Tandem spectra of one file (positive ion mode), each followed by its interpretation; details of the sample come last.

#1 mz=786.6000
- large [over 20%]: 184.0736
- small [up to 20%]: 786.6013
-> Composition C44H85NO8P+; not identified further. RT = 20.2 min.
Annotated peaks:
  184.0736: C5H15NO4P+
  786.6013: C44H85NO8P+ precursor

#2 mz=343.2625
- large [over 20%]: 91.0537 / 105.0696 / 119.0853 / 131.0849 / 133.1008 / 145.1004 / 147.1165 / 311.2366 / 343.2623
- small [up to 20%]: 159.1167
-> Composition C23H35O2+; not identified further. RT = 16.8 min.
Annotated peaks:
  91.0537: C7H7+
  105.0696: C8H9+
  119.0853: C9H11+
  131.0849: C10H11+
  133.1008: C10H13+
  145.1004: C11H13+
  147.1165: C11H15+
  159.1167: C12H15+
  311.2366: C22H31O+ loss of CH4O
  343.2623: C23H35O2+ precursor

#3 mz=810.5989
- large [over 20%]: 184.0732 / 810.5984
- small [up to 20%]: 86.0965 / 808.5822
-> Fragments are those of a phosphatidylcholine. Mass fits PC 38:4, C46H84NO8P, as [M+H]+. RT = 21.6 min.
Annotated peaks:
  86.0965: C5H12N+
  184.0732: C5H15NO4P+
  810.5984: C46H85NO8P+ precursor

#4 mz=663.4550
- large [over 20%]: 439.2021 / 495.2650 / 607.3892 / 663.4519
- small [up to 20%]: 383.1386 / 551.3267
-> Neutral formula C42H63O4P ([M+H]+); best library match Tris(2,4-di-tert-butylphenyl)phosphate, SMILES CC(C)(C)c1ccc(OP(=O)(Oc2ccc(C(C)(C)C)cc2C(C)(C)C)Oc2ccc(C(C)(C)C)cc2C(C)(C)C)c(C(C)(C)C)c1. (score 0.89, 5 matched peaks). RT = 22.4 min.
Annotated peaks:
  439.2021: C26H32O4P+
  495.2650: C30H40O4P+
  551.3267: C34H48O4P+
  607.3892: C38H56O4P+ loss of C4H8
  663.4519: C42H64O4P+ precursor

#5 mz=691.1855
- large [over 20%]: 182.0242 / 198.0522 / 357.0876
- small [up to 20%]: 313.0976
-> Composition C32H36N4NaO8S2+; not identified further. RT = 6.8 min.
Annotated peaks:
  198.0522: C10H9NNaO2+

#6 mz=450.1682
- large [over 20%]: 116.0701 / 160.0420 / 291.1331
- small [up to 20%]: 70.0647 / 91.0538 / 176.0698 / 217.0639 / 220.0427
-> Ion C21H28N3O6S+, likely [M+H]+ of C21H27N3O6S; structure open. RT = 5.7 min.
Annotated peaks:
  70.0647: C4H8N+
  91.0538: C7H7+
  116.0701: C5H10NO2+
  160.0420: C6H10NO2S+
  176.0698: C10H10NO2+
  220.0427: C11H10NO2S+
  291.1331: C15H19N2O4+
Candidates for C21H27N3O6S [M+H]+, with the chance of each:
  CC1(C)SC(C(NC(=O)Cc2ccccc2)C(=O)N2CCCC2C(=O)O)NC1C(=O)O (in silico), p=23%
  none of these, p=77%

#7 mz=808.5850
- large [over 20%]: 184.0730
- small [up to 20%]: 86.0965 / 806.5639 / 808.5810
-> Ion C46H83NO8P+, likely [M+H]+ of C46H82NO8P; structure open. RT = 15.3 min.
Annotated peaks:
  86.0965: C5H12N+
  184.0730: C5H15NO4P+
  808.5810: C46H83NO8P+ precursor

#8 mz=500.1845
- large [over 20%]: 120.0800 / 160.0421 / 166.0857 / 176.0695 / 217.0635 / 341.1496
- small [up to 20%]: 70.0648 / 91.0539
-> Ion C25H30N3O6S+, likely [M+H]+ of C25H29N3O6S; structure open. RT = 7.3 min.
Annotated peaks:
  70.0648: C4H8N+
  91.0539: C7H7+
  120.0800: C8H10N+
  160.0421: C6H10NO2S+
  166.0857: C9H12NO2+
  341.1496: C19H21N2O4+
Candidates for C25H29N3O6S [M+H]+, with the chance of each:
  CC1(C)SC(C(NC(=O)Cc2ccccc2)C(=O)NC(Cc2ccccc2)C(=O)O)NC1C(=O)O (in silico), p=23%
  none of these, p=77%

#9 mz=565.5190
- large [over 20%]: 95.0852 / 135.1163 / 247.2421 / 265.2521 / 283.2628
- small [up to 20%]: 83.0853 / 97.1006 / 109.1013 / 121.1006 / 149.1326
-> Composition C36H69O4+; not identified further. RT = 16.1 min.
Annotated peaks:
  83.0853: C6H11+
  95.0852: C7H11+
  97.1006: C7H13+
  109.1013: C8H13+
  121.1006: C9H13+
  135.1163: C10H15+
  149.1326: C11H17+
  247.2421: C18H31+
  265.2521: C18H33O+
  283.2628: C18H35O2+

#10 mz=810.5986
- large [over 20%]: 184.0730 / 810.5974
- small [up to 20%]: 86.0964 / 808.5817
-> Ion C46H85NO8P+, likely [M+H]+ of C46H84NO8P; structure open. RT = 19.9 min.
Annotated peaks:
  86.0964: C5H12N+
  184.0730: C5H15NO4P+
  810.5974: C46H85NO8P+ precursor

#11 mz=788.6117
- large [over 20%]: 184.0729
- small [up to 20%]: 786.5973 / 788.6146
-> Ion C44H87NO8P+, likely [M+H]+ of C44H86NO8P; structure open. RT = 19.5 min.
Annotated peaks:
  184.0729: C5H15NO4P+
  788.6146: C44H87NO8P+ precursor

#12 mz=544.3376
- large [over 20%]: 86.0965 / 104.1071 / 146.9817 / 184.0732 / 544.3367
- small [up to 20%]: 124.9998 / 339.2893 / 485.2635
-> Composition C26H52NNaO7P+; not identified further. This ion alone may not settle the call. RT = 12.1 min.
Annotated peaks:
  86.0965: C5H12N+
  104.1071: C5H14NO+
  146.9817: C2H5NaO4P+
  339.2893: C21H39O3+
  485.2635: C23H43NaO7P+ loss of C3H9N
  544.3367: C26H52NNaO7P+ precursor

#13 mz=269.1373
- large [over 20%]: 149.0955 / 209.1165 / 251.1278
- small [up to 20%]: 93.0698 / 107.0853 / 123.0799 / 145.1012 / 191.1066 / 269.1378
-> Composition C14H21O5+; not identified further. RT = 7.8 min.
Annotated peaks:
  93.0698: C7H9+
  107.0853: C8H11+
  123.0799: C8H11O+
  145.1012: C11H13+
  149.0955: C10H13O+
  191.1066: C12H15O2+ loss of C2H6O3
  209.1165: C12H17O3+ loss of C2H4O2
  251.1278: C14H19O4+ loss of H2O
  269.1378: C14H21O5+ precursor

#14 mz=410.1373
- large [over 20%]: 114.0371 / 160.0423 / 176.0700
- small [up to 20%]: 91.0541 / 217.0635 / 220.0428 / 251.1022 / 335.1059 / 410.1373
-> Ion C18H24N3O6S+, likely [M+H]+ of C18H23N3O6S; structure open. Likely class: Carboxylic acids and derivatives. RT = 5.1 min.
Annotated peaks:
  91.0541: C7H7+
  114.0371: C5H8NS+
  160.0423: C6H10NO2S+
  176.0700: C10H10NO2+
  220.0428: C11H10NO2S+
  251.1022: C12H15N2O4+
  335.1059: C16H19N2O4S+ loss of C2H5NO2
  410.1373: C18H24N3O6S+ precursor
Candidates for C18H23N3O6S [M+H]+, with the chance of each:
  CC1(C)SC(C(NC(=O)Cc2ccccc2)C(=O)NCC(=O)O)NC1C(=O)O (in silico), p=22%
  none of these, p=78%

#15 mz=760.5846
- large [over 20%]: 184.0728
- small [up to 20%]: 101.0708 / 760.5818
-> Composition C42H83NO8P+; not identified further. RT = 22.5 min.
Annotated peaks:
  184.0728: C5H15NO4P+
  760.5818: C42H83NO8P+ precursor

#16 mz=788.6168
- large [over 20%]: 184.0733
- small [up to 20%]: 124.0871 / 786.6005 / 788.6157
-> Lipid: PC 36:1 (C44H86NO8P, [M+H]+). Sum composition; the individual chains are not resolved. RT = 22.5 min.
Annotated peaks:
  184.0733: C5H15NO4P+
  788.6157: C44H87NO8P+ precursor

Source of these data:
Species: Mus musculus
Acquired on: impact II
Preparation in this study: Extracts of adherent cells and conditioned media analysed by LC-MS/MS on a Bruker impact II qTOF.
Sample: time: 3 h post exposure; strain: LA-4; material: conditioned medium; treatment: exposed to B. thailandensis
Data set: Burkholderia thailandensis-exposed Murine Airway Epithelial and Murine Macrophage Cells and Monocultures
